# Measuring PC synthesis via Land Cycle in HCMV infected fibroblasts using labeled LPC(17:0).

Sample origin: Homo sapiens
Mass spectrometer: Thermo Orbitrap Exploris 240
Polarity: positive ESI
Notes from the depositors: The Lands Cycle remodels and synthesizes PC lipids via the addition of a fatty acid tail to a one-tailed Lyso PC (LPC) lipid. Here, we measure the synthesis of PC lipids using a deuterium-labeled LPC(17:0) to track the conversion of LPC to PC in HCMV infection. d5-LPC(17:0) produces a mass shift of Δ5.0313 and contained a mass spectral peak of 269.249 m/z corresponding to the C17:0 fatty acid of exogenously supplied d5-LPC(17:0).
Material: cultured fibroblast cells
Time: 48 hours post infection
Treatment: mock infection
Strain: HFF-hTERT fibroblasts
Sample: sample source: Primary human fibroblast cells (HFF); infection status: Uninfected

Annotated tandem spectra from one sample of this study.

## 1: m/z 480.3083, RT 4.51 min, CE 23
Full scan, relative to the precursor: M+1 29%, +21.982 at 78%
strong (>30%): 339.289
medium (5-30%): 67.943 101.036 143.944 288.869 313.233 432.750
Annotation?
[M+H]+ of LPE 18:1, C23H46NO7P (rule-based lipid annotation). The chain is known only by its carbons and double bonds.
Peaks:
- 339.289 C21H39O3+ (loss of C2H8NO4P)

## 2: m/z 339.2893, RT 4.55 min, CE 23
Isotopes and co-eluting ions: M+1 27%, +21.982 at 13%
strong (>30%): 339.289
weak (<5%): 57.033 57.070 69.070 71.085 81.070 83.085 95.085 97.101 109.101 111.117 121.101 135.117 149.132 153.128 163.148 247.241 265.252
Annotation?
The ion is C21H39O3+. Possibly formed in the source. (p = 1.00).
Peaks:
- 339.289 C21H39O3+ (precursor)
- 265.252 C18H33O+ (loss of C3H6O2)
- 247.241 C18H31+ (loss of C3H8O3)
- 163.148 C12H19+ (loss of C9H20O3)
- 153.128 C10H17O+ (loss of C11H22O2)
- 149.132 C11H17+ (loss of C10H22O3)
- 135.117 C10H15+
- 121.101 C9H13+
- 111.117 C8H15+
- 109.101 C8H13+
- 97.101 C7H13+
- 95.085 C7H11+
- 83.085 C6H11+
- 81.070 C6H9+
- 71.085 C5H11+
- 69.070 C5H9+
- 57.070 C4H9+
- 57.033 C3H5O+

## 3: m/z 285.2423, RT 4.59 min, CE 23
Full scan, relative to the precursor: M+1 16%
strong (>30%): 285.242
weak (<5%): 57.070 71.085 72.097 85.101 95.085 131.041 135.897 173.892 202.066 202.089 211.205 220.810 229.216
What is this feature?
The ion is C17H33O3+. (p = 0.97).
Peaks:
- 285.242 C17H33O3+ (precursor)
- 229.216 C14H29O2+ (loss of C3H4O)
- 211.205 C14H27O+ (loss of C3H6O2)
- 95.085 C7H11+ (loss of C10H22O3)
- 85.101 C6H13+
- 71.085 C5H11+
- 57.070 C4H9+

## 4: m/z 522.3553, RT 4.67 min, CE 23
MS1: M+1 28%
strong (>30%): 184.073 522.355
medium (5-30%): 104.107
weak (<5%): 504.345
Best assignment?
The ion is C26H53NO7P+. (p = 1.00).
Peaks:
- 522.355 C26H53NO7P+ (precursor)
- 504.345 C26H51NO6P+ (loss of H2O)
- 184.073 C5H15NO4P+
- 104.107 C5H14NO+

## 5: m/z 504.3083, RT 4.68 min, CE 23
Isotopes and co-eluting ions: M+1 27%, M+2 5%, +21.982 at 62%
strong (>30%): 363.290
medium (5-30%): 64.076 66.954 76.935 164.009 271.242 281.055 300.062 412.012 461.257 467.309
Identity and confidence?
LPE 20:3, C25H46NO7P, [M+H]+; lysophosphatidylethanolamine by its class-specific fragments.
Peaks:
- 363.290 C23H39O3+ (loss of C2H8NO4P)
- 271.242 C20H31+

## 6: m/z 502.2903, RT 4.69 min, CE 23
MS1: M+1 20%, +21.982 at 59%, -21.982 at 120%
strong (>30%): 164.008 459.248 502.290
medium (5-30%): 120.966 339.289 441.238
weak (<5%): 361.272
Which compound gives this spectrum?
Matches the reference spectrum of LPE 18:1: C23H46NO7P, ion [M+Na]+. The chain is known only by its carbons and double bonds.
Peaks:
- 502.290 C23H46NNaO7P+ (precursor)
- 459.248 C21H41NaO7P+ (loss of C2H5N)
- 441.238 C21H39NaO6P+ (loss of C2H7NO)
- 339.289 C21H39O3+ (loss of C2H7NNaO4P)
- 164.008 C2H8NNaO4P+

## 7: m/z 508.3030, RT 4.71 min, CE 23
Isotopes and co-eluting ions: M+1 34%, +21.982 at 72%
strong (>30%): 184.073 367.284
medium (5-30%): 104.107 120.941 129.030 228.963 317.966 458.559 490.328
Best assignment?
The ion is C24H47NO8P+. (p = 0.97).
Peaks:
- 367.284 C22H39O4+ (loss of C2H8NO4P)
- 184.073 C5H15NO4P+
- 104.107 C5H14NO+

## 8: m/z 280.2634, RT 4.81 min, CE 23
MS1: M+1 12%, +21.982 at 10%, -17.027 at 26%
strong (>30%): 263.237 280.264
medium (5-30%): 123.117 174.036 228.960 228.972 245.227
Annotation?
The ion is C18H34NO+. (p = 1.00).
Peaks:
- 280.264 C18H34NO+ (precursor)
- 263.237 C18H31O+ (loss of NH3)
- 245.227 C18H29+ (loss of H2O + NH3)
- 123.117 C9H15+ (loss of C9H19NO)

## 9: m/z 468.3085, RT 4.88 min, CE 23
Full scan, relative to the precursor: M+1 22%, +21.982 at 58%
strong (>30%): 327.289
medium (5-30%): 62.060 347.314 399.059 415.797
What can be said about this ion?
[M+H]+ of LPE 17:0, C22H46NO7P (rule-based lipid annotation).
Peaks:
- 347.314 C20H43O4+ (loss of C2H4NO3P)
- 327.289 C20H39O3+ (loss of C2H8NO4P)
- 62.060 C2H8NO+

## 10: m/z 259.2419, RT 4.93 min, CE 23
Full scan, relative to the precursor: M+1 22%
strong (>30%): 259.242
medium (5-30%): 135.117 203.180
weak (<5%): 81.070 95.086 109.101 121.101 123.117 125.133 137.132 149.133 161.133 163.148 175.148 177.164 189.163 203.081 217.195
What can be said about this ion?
The ion is C19H31+. (p = 1.00).
Peaks:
- 259.242 C19H31+ (precursor)
- 217.195 C16H25+ (loss of C3H6)
- 203.180 C15H23+ (loss of C4H8)
- 189.163 C14H21+ (loss of C5H10)
- 177.164 C13H21+ (loss of C6H10)
- 175.148 C13H19+ (loss of C6H12)
- 163.148 C12H19+ (loss of C7H12)
- 161.133 C12H17+ (loss of C7H14)
- 149.133 C11H17+ (loss of C8H14)
- 137.132 C10H17+ (loss of C9H14)
- 135.117 C10H15+ (loss of C9H16)
- 125.133 C9H17+ (loss of C10H14)
- 123.117 C9H15+ (loss of C10H16)
- 121.101 C9H13+ (loss of C10H18)
- 109.101 C8H13+ (loss of C11H18)
- 95.086 C7H11+ (loss of C12H20)
- 81.070 C6H9+ (loss of C13H22)

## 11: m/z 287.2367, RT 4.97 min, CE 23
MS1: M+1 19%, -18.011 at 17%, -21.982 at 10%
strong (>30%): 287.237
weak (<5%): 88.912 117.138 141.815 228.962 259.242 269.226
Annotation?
The ion is C20H31O+. (p = 1.00).
Peaks:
- 287.237 C20H31O+ (precursor)
- 269.226 C20H29+ (loss of H2O)
- 259.242 C19H31+ (loss of CO)

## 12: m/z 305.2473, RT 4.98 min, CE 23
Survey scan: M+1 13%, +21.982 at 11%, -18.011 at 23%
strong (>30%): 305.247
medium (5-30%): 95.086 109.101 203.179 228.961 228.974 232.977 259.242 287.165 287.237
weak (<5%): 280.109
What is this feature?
The ion is C20H33O2+. Class: Prenol lipids. (p = 0.99).
Structure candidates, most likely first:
- CC12CCCCC1CCC1C2CCC2(C)C(C(=O)O)CCC12 as [M+H]+, p=0.12
- CC(=CC(=O)O)CCC1(C)C(C)CCC2(C)C1CCCC2(C)O as [M+H-H2O]+, p=0.08
- CC(C)=C1CCC2(C)C(CCC3C2CCCC3(C)C(=O)O)C1 as [M+H]+, p=0.03
- other, p=0.77
Peaks:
- 305.247 C20H33O2+ (precursor)
- 287.237 C20H31O+ (loss of H2O)
- 259.242 C19H31+ (loss of CH2O2)
- 203.179 C15H23+ (loss of C5H10O2)
- 109.101 C8H13+ (loss of C12H20O2)
- 95.086 C7H11+

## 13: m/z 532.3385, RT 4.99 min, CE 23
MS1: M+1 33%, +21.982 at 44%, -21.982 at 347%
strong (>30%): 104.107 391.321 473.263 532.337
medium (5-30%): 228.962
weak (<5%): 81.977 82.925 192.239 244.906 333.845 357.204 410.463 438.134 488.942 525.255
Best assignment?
Level 3: LPE 22:3 | C27H50NO7P | [M+H]+.
Peaks:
- 532.337 C27H51NO7P+ (precursor)
- 391.321 C25H43O3+ (loss of C2H8NO4P)
- 357.204 C15H34O7P+ (loss of C12H17N)

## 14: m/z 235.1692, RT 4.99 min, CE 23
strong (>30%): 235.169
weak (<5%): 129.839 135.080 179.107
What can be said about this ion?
The ion is C15H23O2+. (p = 0.99).
Peaks:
- 235.169 C15H23O2+ (precursor)
- 179.107 C11H15O2+ (loss of C4H8)
- 135.080 C9H11O+ (loss of C6H12O)

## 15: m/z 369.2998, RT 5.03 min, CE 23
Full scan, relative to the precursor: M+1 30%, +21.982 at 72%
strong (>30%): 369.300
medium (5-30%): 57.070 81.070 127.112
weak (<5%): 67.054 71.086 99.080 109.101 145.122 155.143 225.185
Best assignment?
The ion is C22H41O4+. (p = 1.00).
Peaks:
- 369.300 C22H41O4+ (precursor)
- 127.112 C8H15O+
- 109.101 C8H13+
- 99.080 C6H11O+
- 81.070 C6H9+
- 57.070 C4H9+

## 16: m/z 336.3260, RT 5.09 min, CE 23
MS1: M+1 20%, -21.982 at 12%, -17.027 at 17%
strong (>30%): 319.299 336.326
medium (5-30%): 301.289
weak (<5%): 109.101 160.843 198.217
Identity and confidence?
The ion is C22H42NO+. (p = 0.97).
Peaks:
- 336.326 C22H42NO+ (precursor)
- 319.299 C22H39O+ (loss of NH3)
- 301.289 C22H37+ (loss of H2O + NH3)
- 109.101 C8H13+

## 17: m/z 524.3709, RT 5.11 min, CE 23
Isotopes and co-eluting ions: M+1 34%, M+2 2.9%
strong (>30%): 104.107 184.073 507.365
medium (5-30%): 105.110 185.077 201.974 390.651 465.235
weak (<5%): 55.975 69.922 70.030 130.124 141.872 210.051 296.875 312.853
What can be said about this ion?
Level 3: LPC 18:0 | C26H54NO7P | [M+H]+.
Peaks:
- 184.073 C5H15NO4P+
- 104.107 C5H14NO+

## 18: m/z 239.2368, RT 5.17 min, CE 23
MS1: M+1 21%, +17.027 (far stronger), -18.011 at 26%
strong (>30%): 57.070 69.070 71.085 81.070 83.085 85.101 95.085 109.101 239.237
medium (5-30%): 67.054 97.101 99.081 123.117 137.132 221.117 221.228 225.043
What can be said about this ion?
The ion is C16H31O+. Class: Fatty Acyls. (p = 1.00).
Peaks:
- 239.237 C16H31O+ (precursor)
- 137.132 C10H17+ (loss of C6H14O)
- 123.117 C9H15+ (loss of C7H16O)
- 109.101 C8H13+ (loss of C8H18O)
- 99.081 C6H11O+ (loss of C10H20)
- 97.101 C7H13+ (loss of C9H18O)
- 95.085 C7H11+ (loss of C9H20O)
- 85.101 C6H13+ (loss of C10H18O)
- 83.085 C6H11+ (loss of C10H20O)
- 81.070 C6H9+ (loss of C10H22O)
- 71.085 C5H11+ (loss of C11H20O)
- 69.070 C5H9+ (loss of C11H22O)
- 67.054 C5H7+ (loss of C11H24O)
- 57.070 C4H9+ (loss of C12H22O)

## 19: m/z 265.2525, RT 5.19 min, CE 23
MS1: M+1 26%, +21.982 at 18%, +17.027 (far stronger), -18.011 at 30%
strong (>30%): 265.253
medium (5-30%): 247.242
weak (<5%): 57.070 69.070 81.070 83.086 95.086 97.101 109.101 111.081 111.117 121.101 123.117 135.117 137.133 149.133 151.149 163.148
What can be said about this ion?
The ion is C18H33O+. (p = 1.00).
Peaks:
- 265.253 C18H33O+ (precursor)
- 247.242 C18H31+ (loss of H2O)
- 163.148 C12H19+ (loss of C6H14O)
- 151.149 C11H19+ (loss of C7H14O)
- 149.133 C11H17+ (loss of C7H16O)
- 137.133 C10H17+ (loss of C8H16O)
- 135.117 C10H15+ (loss of C8H18O)
- 123.117 C9H15+ (loss of C9H18O)
- 121.101 C9H13+ (loss of C9H20O)
- 111.117 C8H15+ (loss of C10H18O)
- 111.081 C7H11O+ (loss of C11H22)
- 109.101 C8H13+ (loss of C10H20O)
- 97.101 C7H13+ (loss of C11H20O)
- 95.086 C7H11+ (loss of C11H22O)
- 83.086 C6H11+ (loss of C12H22O)
- 81.070 C6H9+ (loss of C12H24O)
- 69.070 C5H9+ (loss of C13H24O)
- 57.070 C4H9+

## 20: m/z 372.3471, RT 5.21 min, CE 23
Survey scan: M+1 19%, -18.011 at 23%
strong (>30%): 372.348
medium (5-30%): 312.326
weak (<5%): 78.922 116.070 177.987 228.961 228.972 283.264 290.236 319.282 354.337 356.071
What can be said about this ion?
The ion is C22H46NO3+. (p = 0.91).
Structure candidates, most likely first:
- 3-oxodocosanoic acid, CCCCCCCCCCCCCCCCCCCC(=O)CC(=O)O as [M+NH4]+, p=0.26
- N-(2-hydroxyethyl)-N-(2-hydroxyoctadecyl)acetamide, CCCCCCCCCCCCCCCCC(O)CN(CCO)C(C)=O as [M+H]+, p=0.05
- N-[(4S,5R)-1,5-dihydroxyicosan-4-yl]acetamide, CCCCCCCCCCCCCCCC(O)C(CCCO)NC(C)=O as [M+H]+, p=0.05
- other, p=0.64
Peaks:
- 372.348 C22H46NO3+ (precursor)
- 354.337 C22H44NO2+ (loss of H2O)
- 312.326 C20H42NO+ (loss of C2H4O2)
- 283.264 C18H35O2+ (loss of C4H11NO)
- 116.070 C5H10NO2+

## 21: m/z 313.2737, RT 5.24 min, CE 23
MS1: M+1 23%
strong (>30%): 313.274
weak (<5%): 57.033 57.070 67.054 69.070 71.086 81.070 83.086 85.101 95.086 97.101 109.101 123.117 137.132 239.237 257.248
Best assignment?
[M+H-H2O]+ of MG 16:0, C19H38O4. (p = 0.91).
Peaks:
- 313.274 C19H37O3+ (precursor)
- 257.248 C16H33O2+ (loss of C3H4O)
- 239.237 C16H31O+ (loss of C3H6O2)
- 137.132 C10H17+ (loss of C9H20O3)
- 123.117 C9H15+ (loss of C10H22O3)
- 109.101 C8H13+
- 97.101 C7H13+
- 95.086 C7H11+
- 85.101 C6H13+
- 83.086 C6H11+
- 81.070 C6H9+
- 71.086 C5H11+
- 69.070 C5H9+
- 67.054 C5H7+
- 57.070 C4H9+
- 57.033 C3H5O+

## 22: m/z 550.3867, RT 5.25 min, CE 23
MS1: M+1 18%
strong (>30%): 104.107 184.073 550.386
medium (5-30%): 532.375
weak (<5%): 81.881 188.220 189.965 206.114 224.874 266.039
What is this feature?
Fragments are those of a lysophosphatidylcholine. Mass fits LPC 20:1, C28H56NO7P, as [M+H]+. The chain is known only by its carbons and double bonds.
Peaks:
- 550.386 C28H57NO7P+ (precursor)
- 532.375 C28H55NO6P+ (loss of H2O)
- 184.073 C5H15NO4P+
- 104.107 C5H14NO+

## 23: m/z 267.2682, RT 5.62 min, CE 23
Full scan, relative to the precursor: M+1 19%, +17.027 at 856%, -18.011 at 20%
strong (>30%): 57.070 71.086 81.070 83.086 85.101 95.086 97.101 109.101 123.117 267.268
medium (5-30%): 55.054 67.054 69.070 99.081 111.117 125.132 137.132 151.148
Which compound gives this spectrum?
The ion is C18H35O+. (p = 1.00).
Peaks:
- 267.268 C18H35O+ (precursor)
- 151.148 C11H19+ (loss of C7H16O)
- 137.132 C10H17+ (loss of C8H18O)
- 125.132 C9H17+ (loss of C9H18O)
- 123.117 C9H15+ (loss of C9H20O)
- 111.117 C8H15+ (loss of C10H20O)
- 109.101 C8H13+ (loss of C10H22O)
- 99.081 C6H11O+ (loss of C12H24)
- 97.101 C7H13+ (loss of C11H22O)
- 95.086 C7H11+ (loss of C11H24O)
- 85.101 C6H13+ (loss of C12H22O)
- 83.086 C6H11+ (loss of C12H24O)
- 81.070 C6H9+ (loss of C12H26O)
- 71.086 C5H11+ (loss of C13H24O)
- 69.070 C5H9+ (loss of C13H26O)
- 67.054 C5H7+
- 57.070 C4H9+
- 55.054 C4H7+

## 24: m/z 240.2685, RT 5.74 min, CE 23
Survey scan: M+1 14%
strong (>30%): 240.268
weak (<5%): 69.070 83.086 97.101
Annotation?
The ion is C16H34N+. (p = 1.00).
Peaks:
- 240.268 C16H34N+ (precursor)
- 97.101 C7H13+ (loss of C9H21N)
- 83.086 C6H11+ (loss of C10H23N)
- 69.070 C5H9+ (loss of C11H25N)

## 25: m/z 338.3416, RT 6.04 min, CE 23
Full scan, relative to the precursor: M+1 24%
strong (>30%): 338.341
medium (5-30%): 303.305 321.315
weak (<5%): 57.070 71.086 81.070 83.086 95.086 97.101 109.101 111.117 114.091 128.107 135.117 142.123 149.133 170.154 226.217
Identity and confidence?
The ion is C22H44NO+. (p = 1.00).
Peaks:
- 338.341 C22H44NO+ (precursor)
- 321.315 C22H41O+ (loss of NH3)
- 303.305 C22H39+ (loss of H2O + NH3)
- 226.217 C14H28NO+ (loss of C8H16)
- 170.154 C10H20NO+ (loss of C12H24)
- 149.133 C11H17+ (loss of C11H27NO)
- 142.123 C8H16NO+ (loss of C14H28)
- 135.117 C10H15+
- 128.107 C7H14NO+
- 114.091 C6H12NO+
- 111.117 C8H15+
- 109.101 C8H13+
- 97.101 C7H13+
- 95.086 C7H11+
- 83.086 C6H11+
- 81.070 C6H9+
- 71.086 C5H11+
- 57.070 C4H9+

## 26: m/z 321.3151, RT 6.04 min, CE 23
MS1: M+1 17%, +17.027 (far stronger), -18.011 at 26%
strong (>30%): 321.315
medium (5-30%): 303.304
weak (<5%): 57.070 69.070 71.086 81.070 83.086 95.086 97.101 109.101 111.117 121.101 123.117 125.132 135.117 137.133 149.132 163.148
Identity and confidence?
The ion is C22H41O+. Class: Fatty Acyls. (p = 1.00).
Peaks:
- 321.315 C22H41O+ (precursor)
- 303.304 C22H39+ (loss of H2O)
- 163.148 C12H19+ (loss of C10H22O)
- 149.132 C11H17+ (loss of C11H24O)
- 137.133 C10H17+ (loss of C12H24O)
- 135.117 C10H15+ (loss of C12H26O)
- 125.132 C9H17+ (loss of C13H24O)
- 123.117 C9H15+ (loss of C13H26O)
- 121.101 C9H13+
- 111.117 C8H15+
- 109.101 C8H13+
- 97.101 C7H13+
- 95.086 C7H11+
- 83.086 C6H11+
- 81.070 C6H9+
- 71.086 C5H11+
- 69.070 C5H9+
- 57.070 C4H9+

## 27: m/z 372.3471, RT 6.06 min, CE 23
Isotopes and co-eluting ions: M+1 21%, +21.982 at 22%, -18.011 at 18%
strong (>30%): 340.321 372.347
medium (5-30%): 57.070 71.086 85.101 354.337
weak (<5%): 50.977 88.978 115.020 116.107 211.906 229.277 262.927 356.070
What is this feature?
Ion C22H46NO3+, likely [M+H]+ of C22H45NO3; structure open. (p = 0.92).
Peaks:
- 372.347 C22H46NO3+ (precursor)
- 354.337 C22H44NO2+ (loss of H2O)
- 340.321 C21H42NO2+ (loss of CH4O)
- 85.101 C6H13+
- 71.086 C5H11+
- 57.070 C4H9+

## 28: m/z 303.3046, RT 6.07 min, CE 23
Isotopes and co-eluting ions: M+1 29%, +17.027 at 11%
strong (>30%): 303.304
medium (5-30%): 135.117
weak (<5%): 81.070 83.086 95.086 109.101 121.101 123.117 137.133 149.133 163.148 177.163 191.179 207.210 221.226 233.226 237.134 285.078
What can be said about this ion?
The ion is C22H39+. Possibly formed in the source. (p = 1.00).
Peaks:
- 303.304 C22H39+ (precursor)
- 233.226 C17H29+ (loss of C5H10)
- 221.226 C16H29+ (loss of C6H10)
- 207.210 C15H27+ (loss of C7H12)
- 191.179 C14H23+ (loss of C8H16)
- 177.163 C13H21+ (loss of C9H18)
- 163.148 C12H19+ (loss of C10H20)
- 149.133 C11H17+ (loss of C11H22)
- 137.133 C10H17+ (loss of C12H22)
- 135.117 C10H15+ (loss of C12H24)
- 123.117 C9H15+ (loss of C13H24)
- 121.101 C9H13+ (loss of C13H26)
- 109.101 C8H13+ (loss of C14H26)
- 95.086 C7H11+
- 83.086 C6H11+
- 81.070 C6H9+

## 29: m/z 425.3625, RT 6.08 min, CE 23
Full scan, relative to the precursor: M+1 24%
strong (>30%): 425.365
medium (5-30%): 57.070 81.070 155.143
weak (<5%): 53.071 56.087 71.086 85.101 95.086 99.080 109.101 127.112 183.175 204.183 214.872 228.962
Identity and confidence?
The ion is C26H49O4+. (p = 1.00).
Peaks:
- 425.365 C26H49O4+ (precursor)
- 183.175 C12H23O+
- 155.143 C10H19O+
- 127.112 C8H15O+
- 109.101 C8H13+
- 99.080 C6H11O+
- 95.086 C7H11+
- 85.101 C6H13+
- 81.070 C6H9+
- 71.086 C5H11+
- 57.070 C4H9+
